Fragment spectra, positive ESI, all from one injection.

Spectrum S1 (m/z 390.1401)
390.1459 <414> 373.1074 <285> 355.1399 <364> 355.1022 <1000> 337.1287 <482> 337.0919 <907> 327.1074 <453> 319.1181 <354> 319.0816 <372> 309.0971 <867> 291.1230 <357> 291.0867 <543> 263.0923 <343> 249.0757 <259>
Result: Likely formula C16H20O10 ([M+NH4]+, ion C16H24NO10+). tR 2.6 min.
Peak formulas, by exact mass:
355.1022 C16H19O9+ loss of H2O + NH3
337.0919 C16H17O8+ loss of 2 H2O + NH3
327.1074 C15H19O8+ loss of CH5NO2
319.0816 C16H15O7+ loss of H9NO3
309.0971 C15H17O7+ loss of CH7NO3
291.0867 C15H15O6+ loss of CH9NO4
263.0923 C14H15O5+
249.0757 C13H13O5+

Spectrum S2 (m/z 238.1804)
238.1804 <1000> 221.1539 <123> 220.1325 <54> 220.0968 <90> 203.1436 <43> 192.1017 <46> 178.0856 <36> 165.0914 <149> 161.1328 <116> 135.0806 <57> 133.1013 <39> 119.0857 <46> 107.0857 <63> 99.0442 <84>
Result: Likely formula C14H23NO2 ([M+H]+, ion C14H24NO2+). tR 3.7 min.
Peak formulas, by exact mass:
238.1804 C14H24NO2+ precursor
221.1539 C14H21O2+ loss of NH3
203.1436 C14H19O+ loss of H2O + NH3
165.0914 C10H13O2+ loss of C4H11N
161.1328 C12H17+ loss of C2H7NO2
135.0806 C9H11O+
133.1013 C10H13+
119.0857 C9H11+
107.0857 C8H11+
99.0442 C5H7O2+

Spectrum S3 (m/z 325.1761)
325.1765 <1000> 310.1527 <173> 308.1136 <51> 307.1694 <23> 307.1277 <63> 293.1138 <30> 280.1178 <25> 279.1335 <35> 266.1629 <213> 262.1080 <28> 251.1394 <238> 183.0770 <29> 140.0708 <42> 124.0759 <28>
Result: Ion formula probably C16H25N2O5+. tR 3.3 min.
Peak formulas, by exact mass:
325.1765 C16H25N2O5+ precursor
310.1527 C15H22N2O5+•
280.1178 C14H18NO5+ loss of C2H7N
279.1335 C14H19N2O4+ loss of C2H6O
266.1629 C14H22N2O3+•
262.1080 C14H16NO4+ loss of C2H9NO
251.1394 C13H19N2O3+ loss of C3H6O2
183.0770 C8H11N2O3+
140.0708 C7H10NO2+
124.0759 C7H10NO+

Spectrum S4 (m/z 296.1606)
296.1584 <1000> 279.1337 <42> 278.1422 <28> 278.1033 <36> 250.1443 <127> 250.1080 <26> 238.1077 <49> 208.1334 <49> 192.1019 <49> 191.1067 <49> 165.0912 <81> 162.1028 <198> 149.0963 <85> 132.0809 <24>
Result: No annotation. tR 3.1 min.

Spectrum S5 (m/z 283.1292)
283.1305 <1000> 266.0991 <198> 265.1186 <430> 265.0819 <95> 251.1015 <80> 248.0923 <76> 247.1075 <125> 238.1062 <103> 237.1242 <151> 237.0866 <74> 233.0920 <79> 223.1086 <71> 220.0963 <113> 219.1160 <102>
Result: Composition C13H19N2O5+; not identified further. tR 1.7 min.
Peak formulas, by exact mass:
283.1305 C13H19N2O5+ precursor
265.1186 C13H17N2O4+ loss of H2O
248.0923 C13H14NO4+ loss of H2O + NH3
247.1075 C13H15N2O3+ loss of 2 H2O
237.1242 C12H17N2O3+ loss of CH2O2
237.0866 C11H13N2O4+ loss of C2H6O
233.0920 C12H13N2O3+ loss of CH6O2
223.1086 C11H15N2O3+ loss of C2H4O2
220.0963 C12H14NO3+ loss of CH5NO2

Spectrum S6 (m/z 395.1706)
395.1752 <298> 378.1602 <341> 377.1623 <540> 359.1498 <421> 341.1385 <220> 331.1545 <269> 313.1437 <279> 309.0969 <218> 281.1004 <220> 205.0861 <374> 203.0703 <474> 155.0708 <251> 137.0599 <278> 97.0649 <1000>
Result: Likely formula C20H26O8 ([M+H]+, ion C20H27O8+). tR 4.8 min.
Peak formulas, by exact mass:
395.1752 C20H27O8+ precursor
359.1498 C20H23O6+ loss of 2 H2O
341.1385 C20H21O5+ loss of 3 H2O
331.1545 C19H23O5+ loss of CH2O2 + H2O
313.1437 C19H21O4+ loss of CH6O4
309.0969 C15H17O7+ loss of C5H10O
205.0861 C12H13O3+
203.0703 C12H11O3+
155.0708 C8H11O3+
137.0599 C8H9O2+
97.0649 C6H9O+

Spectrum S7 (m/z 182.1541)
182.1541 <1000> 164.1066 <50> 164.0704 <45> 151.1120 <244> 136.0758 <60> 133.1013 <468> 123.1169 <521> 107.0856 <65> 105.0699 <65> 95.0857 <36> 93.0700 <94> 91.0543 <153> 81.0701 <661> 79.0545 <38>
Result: Composition C11H20NO+; not identified further. tR 2.3 min.
Peak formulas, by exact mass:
182.1541 C11H20NO+ precursor
151.1120 C10H15O+ loss of CH5N
133.1013 C10H13+ loss of CH7NO
123.1169 C9H15+ loss of C2H5NO
107.0856 C8H11+ loss of C3H9NO
105.0699 C8H9+ loss of C3H11NO
95.0857 C7H11+ loss of C4H9NO
93.0700 C7H9+ loss of C4H11NO
91.0543 C7H7+ loss of C4H13NO
81.0701 C6H9+
79.0545 C6H7+

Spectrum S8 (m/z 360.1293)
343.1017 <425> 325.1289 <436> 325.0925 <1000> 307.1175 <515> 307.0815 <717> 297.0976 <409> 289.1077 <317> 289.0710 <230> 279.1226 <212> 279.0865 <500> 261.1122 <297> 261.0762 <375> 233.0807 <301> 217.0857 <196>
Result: Likely formula C15H18O9 ([M+NH4]+, ion C15H22NO9+). tR 2.2 min.
Peak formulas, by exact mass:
325.0925 C15H17O8+ loss of H2O + NH3
307.0815 C15H15O7+ loss of 2 H2O + NH3
297.0976 C14H17O7+ loss of CH5NO2
289.0710 C15H13O6+ loss of H9NO3
279.0865 C14H15O6+ loss of CH7NO3
261.0762 C14H13O5+ loss of CH9NO4
233.0807 C13H13O4+
217.0857 C13H13O3+

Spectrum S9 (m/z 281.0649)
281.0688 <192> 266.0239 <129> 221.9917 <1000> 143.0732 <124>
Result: Composition C13H18BrN2+; not identified further. tR 5.1 min.
Structure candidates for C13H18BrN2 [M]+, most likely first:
2-(5-bromo-1H-indol-3-yl)ethyl-trimethylazanium, C[N+](C)(C)CCc1c[nH]c2ccc(Br)cc12: 7%
C[N+](C)(C)CCc1c[nH]c2cc(Br)ccc12 (in silico): 6%
not listed: 87%
Peak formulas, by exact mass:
221.9917 C10H9BrN+ loss of C3H9N
143.0732 C10H9N+•

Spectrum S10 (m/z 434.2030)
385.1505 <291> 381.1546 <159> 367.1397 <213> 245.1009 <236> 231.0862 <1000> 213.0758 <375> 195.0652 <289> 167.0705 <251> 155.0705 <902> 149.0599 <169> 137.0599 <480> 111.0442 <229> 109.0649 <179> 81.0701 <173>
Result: Likely formula C19H28O10 ([M+NH4]+, ion C19H32NO10+). tR 4.1 min.
Peak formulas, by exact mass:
385.1505 C18H25O9+ loss of CH7NO
381.1546 C19H25O8+ loss of 2 H2O + NH3
367.1397 C18H23O8+ loss of CH9NO2
231.0862 C10H15O6+
213.0758 C10H13O5+
195.0652 C10H11O4+
167.0705 C9H11O3+
155.0705 C8H11O3+
149.0599 C9H9O2+
137.0599 C8H9O2+
111.0442 C6H7O2+
109.0649 C7H9O+
81.0701 C6H9+

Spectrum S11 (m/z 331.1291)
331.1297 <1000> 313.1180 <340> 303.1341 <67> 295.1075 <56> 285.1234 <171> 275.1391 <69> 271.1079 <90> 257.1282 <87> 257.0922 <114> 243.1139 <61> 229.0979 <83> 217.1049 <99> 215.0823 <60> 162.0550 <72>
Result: Composition C17H19N2O5+; not identified further. tR 4.9 min.
Peak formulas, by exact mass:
331.1297 C17H19N2O5+ precursor
313.1180 C17H17N2O4+ loss of H2O
303.1341 C16H19N2O4+ loss of CO
295.1075 C17H15N2O3+ loss of 2 H2O
285.1234 C16H17N2O3+ loss of CH2O2
275.1391 C15H19N2O3+ loss of C2O2
271.1079 C15H15N2O3+ loss of C2H4O2
257.1282 C15H17N2O2+ loss of C2H2O3
257.0922 C14H13N2O3+ loss of C3H6O2
243.1139 C14H15N2O2+ loss of C3H4O3
229.0979 C13H13N2O2+
215.0823 C12H11N2O2+
162.0550 C9H8NO2+

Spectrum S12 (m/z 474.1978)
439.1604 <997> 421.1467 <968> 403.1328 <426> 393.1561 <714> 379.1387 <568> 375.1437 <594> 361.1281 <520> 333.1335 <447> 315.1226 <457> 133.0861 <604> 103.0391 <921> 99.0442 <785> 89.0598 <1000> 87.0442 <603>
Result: Likely formula C21H28O11 ([M+NH4]+, ion C21H32NO11+). tR 4.8 min.
Peak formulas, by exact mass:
439.1604 C21H27O10+ loss of H2O + NH3
379.1387 C19H23O8+ loss of C2H9NO3
375.1437 C20H23O7+ loss of CH9NO4
361.1281 C19H21O7+
333.1335 C18H21O6+
315.1226 C18H19O5+
133.0861 C6H13O3+
103.0391 C4H7O3+
99.0442 C5H7O2+
89.0598 C4H9O2+
87.0442 C4H7O2+

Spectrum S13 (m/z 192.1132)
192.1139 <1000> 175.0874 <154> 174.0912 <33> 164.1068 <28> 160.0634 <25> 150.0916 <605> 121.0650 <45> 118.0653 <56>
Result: Likely formula C10H13N3O ([M+H]+, ion C10H14N3O+). tR 3.1 min.
Structure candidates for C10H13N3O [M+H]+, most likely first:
5-(4-methoxyphenyl)-4,5-dihydro-1H-imidazol-2-amine, COc1ccc(C2CN=C(N)N2)cc1: 23%
5-(3-methoxyphenyl)-4,5-dihydro-1H-imidazol-2-amine, COc1cccc(C2CN=C(N)N2)c1: 3%
not listed: 74%
Peak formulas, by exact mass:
192.1139 C10H14N3O+ precursor
175.0874 C10H11N2O+ loss of NH3
150.0916 C9H12NO+ loss of CH2N2
121.0650 C8H9O+ loss of C2H5N3
118.0653 C8H8N+ loss of C2H6N2O

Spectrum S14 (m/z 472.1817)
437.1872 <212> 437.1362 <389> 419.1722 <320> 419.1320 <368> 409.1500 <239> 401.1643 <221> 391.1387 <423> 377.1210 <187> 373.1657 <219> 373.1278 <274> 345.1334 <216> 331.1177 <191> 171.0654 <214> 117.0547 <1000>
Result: Likely formula C21H26O11 ([M+NH4]+, ion C21H30NO11+). tR 4.4 min.
Peak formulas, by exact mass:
409.1500 C20H25O9+ loss of CH5NO2
391.1387 C20H23O8+ loss of CH7NO3
373.1278 C20H21O7+ loss of CH9NO4
345.1334 C19H21O6+
331.1177 C18H19O6+
171.0654 C8H11O4+
117.0547 C5H9O3+

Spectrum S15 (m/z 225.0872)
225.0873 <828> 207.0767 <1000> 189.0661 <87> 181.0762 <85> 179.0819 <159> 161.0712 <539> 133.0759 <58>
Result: Likely formula C10H12N2O4 ([M+H]+, ion C10H13N2O4+). tR 3.0 min.
Structure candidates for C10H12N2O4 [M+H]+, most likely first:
3-[5-(2-carboxyethyl)pyrazin-2-yl]propanoic acid, O=C(O)CCc1cnc(CCC(=O)O)cn1: 23%
not listed: 77%
Peak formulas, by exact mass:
225.0873 C10H13N2O4+ precursor
207.0767 C10H11N2O3+ loss of H2O
189.0661 C10H9N2O2+ loss of 2 H2O
179.0819 C9H11N2O2+ loss of CH2O2
161.0712 C9H9N2O+ loss of CH2O2 + H2O
133.0759 C8H9N2+ loss of C2H4O4

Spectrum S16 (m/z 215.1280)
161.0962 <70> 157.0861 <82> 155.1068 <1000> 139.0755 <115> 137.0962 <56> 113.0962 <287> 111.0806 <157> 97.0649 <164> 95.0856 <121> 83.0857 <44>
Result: Composition C11H19O4+; not identified further. tR 4.8 min.
Peak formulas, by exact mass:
161.0962 C11H13O+ loss of 3 H2O
157.0861 C8H13O3+ loss of C3H6O
155.1068 C9H15O2+ loss of C2H4O2
139.0755 C8H11O2+ loss of C3H8O2
137.0962 C9H13O+ loss of C2H6O3
113.0962 C7H13O+
111.0806 C7H11O+
97.0649 C6H9O+
95.0856 C7H11+
83.0857 C6H11+

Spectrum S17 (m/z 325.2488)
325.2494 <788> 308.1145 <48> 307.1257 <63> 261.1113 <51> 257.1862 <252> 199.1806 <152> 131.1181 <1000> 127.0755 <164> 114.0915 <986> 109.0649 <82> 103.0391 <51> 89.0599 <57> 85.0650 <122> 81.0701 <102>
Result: Composition C18H33N2O3+; not identified further. tR 4.0 min.
Peak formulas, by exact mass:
325.2494 C18H33N2O3+ precursor
257.1862 C13H25N2O3+ loss of C5H8
199.1806 C11H23N2O+
131.1181 C6H15N2O+
127.0755 C7H11O2+
114.0915 C6H12NO+
109.0649 C7H9O+
103.0391 C4H7O3+
85.0650 C5H9O+
81.0701 C6H9+

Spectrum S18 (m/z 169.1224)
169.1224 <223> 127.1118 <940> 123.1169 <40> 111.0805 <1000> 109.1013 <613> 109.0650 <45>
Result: Composition C10H17O2+; not identified further. tR 4.5 min.
Peak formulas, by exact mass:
169.1224 C10H17O2+ precursor
127.1118 C8H15O+ loss of C2H2O
123.1169 C9H15+ loss of CH2O2
111.0805 C7H11O+ loss of C3H6O
109.1013 C8H13+ loss of C2H4O2
109.0650 C7H9O+ loss of C3H8O

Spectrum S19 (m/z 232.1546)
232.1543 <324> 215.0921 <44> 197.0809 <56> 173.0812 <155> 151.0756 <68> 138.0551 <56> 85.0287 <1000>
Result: [M+H]+ of CAR 4:0, C11H21NO4 (rule-based lipid annotation). tR 2.0 min.
Peak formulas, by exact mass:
232.1543 C11H22NO4+ precursor
173.0812 C8H13O4+ loss of C3H9N
151.0756 C9H11O2+ loss of C2H11NO2
85.0287 C4H5O2+

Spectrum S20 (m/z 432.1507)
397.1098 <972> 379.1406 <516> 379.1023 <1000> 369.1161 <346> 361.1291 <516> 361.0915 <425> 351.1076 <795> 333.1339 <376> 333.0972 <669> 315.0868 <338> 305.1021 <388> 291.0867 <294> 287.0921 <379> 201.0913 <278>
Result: Likely formula C18H22O11 ([M+NH4]+, ion C18H26NO11+). tR 2.8 min.
Peak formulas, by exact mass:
379.1023 C18H19O9+ loss of 2 H2O + NH3
361.0915 C18H17O8+ loss of H9NO3
351.1076 C17H19O8+ loss of CH7NO3
333.0972 C17H17O7+ loss of CH9NO4
315.0868 C17H15O6+
305.1021 C16H17O6+
291.0867 C15H15O6+
287.0921 C16H15O5+
201.0913 C13H13O2+

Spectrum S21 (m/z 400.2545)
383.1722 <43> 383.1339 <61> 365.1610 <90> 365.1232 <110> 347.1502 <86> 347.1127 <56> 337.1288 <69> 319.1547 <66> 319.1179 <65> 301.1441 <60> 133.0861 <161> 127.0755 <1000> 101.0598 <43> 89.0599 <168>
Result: Likely formula C17H34O9 ([M+NH4]+, ion C17H38NO9+). tR 4.7 min.
Peak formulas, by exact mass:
133.0861 C6H13O3+
127.0755 C7H11O2+
101.0598 C5H9O2+
89.0599 C4H9O2+

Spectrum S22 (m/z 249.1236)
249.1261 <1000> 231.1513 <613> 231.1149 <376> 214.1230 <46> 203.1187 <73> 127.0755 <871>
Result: No confident match or formula. tR 2.3 min.

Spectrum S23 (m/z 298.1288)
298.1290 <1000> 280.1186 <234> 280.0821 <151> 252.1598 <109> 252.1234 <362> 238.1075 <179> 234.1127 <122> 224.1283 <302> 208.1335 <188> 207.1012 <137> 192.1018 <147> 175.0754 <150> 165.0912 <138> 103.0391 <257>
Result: Likely formula C14H19NO6 ([M+H]+, ion C14H20NO6+). tR 2.9 min.
Peak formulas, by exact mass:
298.1290 C14H20NO6+ precursor
280.1186 C14H18NO5+ loss of H2O
252.1234 C13H18NO4+ loss of CH2O2
238.1075 C12H16NO4+ loss of C2H4O2
234.1127 C13H16NO3+ loss of CH2O2 + H2O
224.1283 C12H18NO3+ loss of C2H2O3
208.1335 C12H18NO2+ loss of C2H2O4
207.1012 C12H15O3+ loss of C2H5NO3
192.1018 C11H14NO2+
175.0754 C11H11O2+
165.0912 C10H13O2+
103.0391 C4H7O3+

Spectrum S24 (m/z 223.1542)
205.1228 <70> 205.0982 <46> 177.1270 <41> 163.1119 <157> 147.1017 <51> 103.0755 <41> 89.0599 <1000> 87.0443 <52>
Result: Likely formula C10H22O5 ([M+H]+, ion C10H23O5+). Likely class: Organooxygen compounds. tR 3.2 min.
Structure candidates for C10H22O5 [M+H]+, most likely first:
CC(O)COC(C)COCCOCCO (in silico): 8%
2-[2-[2-(2-hydroxyethoxy)ethoxy]propoxy]propan-1-ol, CC(CO)OCC(C)OCCOCCO: 5%
CC(O)COCC(C)OCCOCCO (in silico): 4%
not listed: 83%
Peak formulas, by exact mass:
147.1017 C7H15O3+ loss of C3H8O2
103.0755 C5H11O2+
89.0599 C4H9O2+
87.0443 C4H7O2+

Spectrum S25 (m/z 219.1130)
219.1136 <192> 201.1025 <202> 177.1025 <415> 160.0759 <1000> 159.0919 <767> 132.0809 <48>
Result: Likely formula C12H14N2O2 ([M+H]+, ion C12H15N2O2+). tR 3.8 min.
Structure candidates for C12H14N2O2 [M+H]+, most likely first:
N-Acetylserotonin, CC(=O)NCCc1c[nH]c2ccc(O)cc12: 11%
3a-acetoxyl-1,2,3,3a,8,8a-hexahydropyrrolo-[2,3-b]indol, CC(=O)OC12CCNC1Nc1ccccc12: 3%
not listed: 86%
Peak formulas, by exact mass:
219.1136 C12H15N2O2+ precursor
201.1025 C12H13N2O+ loss of H2O
177.1025 C10H13N2O+ loss of C2H2O
160.0759 C10H10NO+ loss of C2H5NO
159.0919 C10H11N2+ loss of C2H4O2
132.0809 C9H10N+ loss of C3H5NO2

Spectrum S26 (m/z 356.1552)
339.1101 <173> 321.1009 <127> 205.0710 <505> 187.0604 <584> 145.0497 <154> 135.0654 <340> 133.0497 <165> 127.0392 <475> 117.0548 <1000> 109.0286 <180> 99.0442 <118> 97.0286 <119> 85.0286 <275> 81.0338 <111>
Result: Likely formula C13H22O10 ([M+NH4]+, ion C13H26NO10+). Likely class: Glycerolipids. tR 2.5 min.
Peak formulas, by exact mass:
205.0710 C8H13O6+
187.0604 C8H11O5+
145.0497 C6H9O4+
135.0654 C5H11O4+
133.0497 C5H9O4+
127.0392 C6H7O3+
117.0548 C5H9O3+
109.0286 C6H5O2+
99.0442 C5H7O2+
97.0286 C5H5O2+
85.0286 C4H5O2+
81.0338 C5H5O+

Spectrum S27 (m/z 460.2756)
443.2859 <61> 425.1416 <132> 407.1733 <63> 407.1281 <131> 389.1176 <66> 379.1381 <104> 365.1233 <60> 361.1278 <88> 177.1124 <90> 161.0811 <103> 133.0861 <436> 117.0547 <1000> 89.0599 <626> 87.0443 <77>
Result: Likely formula C19H38O11 ([M+NH4]+, ion C19H42NO11+). Likely class: Carboxylic acids and derivatives. tR 4.5 min.
Structure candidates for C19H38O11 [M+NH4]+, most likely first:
COC(=O)COCCOCCOCCOCCOCCOCCOCCOCCO: 23%
O=C(O)CCOCCOCCOCCOCCOCCOCCOCCOCCO: 7%
not listed: 70%
Peak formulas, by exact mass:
177.1124 C8H17O4+
161.0811 C7H13O4+
133.0861 C6H13O3+
117.0547 C5H9O3+
89.0599 C4H9O2+
87.0443 C4H7O2+

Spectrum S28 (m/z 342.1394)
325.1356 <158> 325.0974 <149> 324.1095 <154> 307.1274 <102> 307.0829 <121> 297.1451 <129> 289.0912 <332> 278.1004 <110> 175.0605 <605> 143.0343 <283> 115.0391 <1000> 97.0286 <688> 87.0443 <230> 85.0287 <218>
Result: Likely formula C12H20O10 ([M+NH4]+, ion C12H24NO10+). Likely class: Organooxygen compounds. tR 1.7 min.
Peak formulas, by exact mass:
289.0912 C12H17O8+ loss of 2 H2O + NH3
175.0605 C7H11O5+
143.0343 C6H7O4+
115.0391 C5H7O3+
97.0286 C5H5O2+
87.0443 C4H7O2+
85.0287 C4H5O2+

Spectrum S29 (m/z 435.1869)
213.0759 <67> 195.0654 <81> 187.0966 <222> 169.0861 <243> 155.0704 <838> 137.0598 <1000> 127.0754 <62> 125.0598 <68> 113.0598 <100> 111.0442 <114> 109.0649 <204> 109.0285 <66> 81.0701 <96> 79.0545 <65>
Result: Ion C19H31O11+; neutral C19H30O11, RDBE 5; structure open. tR 3.8 min.
Peak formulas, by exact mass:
213.0759 C10H13O5+
195.0654 C10H11O4+
187.0966 C9H15O4+
169.0861 C9H13O3+
155.0704 C8H11O3+
137.0598 C8H9O2+
127.0754 C7H11O2+
125.0598 C7H9O2+
113.0598 C6H9O2+
111.0442 C6H7O2+
109.0649 C7H9O+
109.0285 C6H5O2+
81.0701 C6H9+
79.0545 C6H7+

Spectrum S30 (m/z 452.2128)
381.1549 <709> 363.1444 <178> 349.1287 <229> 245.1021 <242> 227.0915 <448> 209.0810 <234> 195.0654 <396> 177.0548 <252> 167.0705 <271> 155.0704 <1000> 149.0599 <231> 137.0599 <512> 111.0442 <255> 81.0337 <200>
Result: Likely formula C19H30O11 ([M+NH4]+, ion C19H34NO11+). tR 4.1 min.
Peak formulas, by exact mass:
381.1549 C19H25O8+ loss of H9NO3
363.1444 C19H23O7+ loss of H11NO4
349.1287 C18H21O7+
245.1021 C11H17O6+
227.0915 C11H15O5+
209.0810 C11H13O4+
195.0654 C10H11O4+
177.0548 C10H9O3+
167.0705 C9H11O3+
155.0704 C8H11O3+
149.0599 C9H9O2+
137.0599 C8H9O2+
111.0442 C6H7O2+
81.0337 C5H5O+

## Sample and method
Source given for the study: Ocean Environmental Samples
MS platform: Q Exactive
Study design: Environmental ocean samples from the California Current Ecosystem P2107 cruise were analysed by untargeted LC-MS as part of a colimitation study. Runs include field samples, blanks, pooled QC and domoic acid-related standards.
Method: Q Exactive
Project: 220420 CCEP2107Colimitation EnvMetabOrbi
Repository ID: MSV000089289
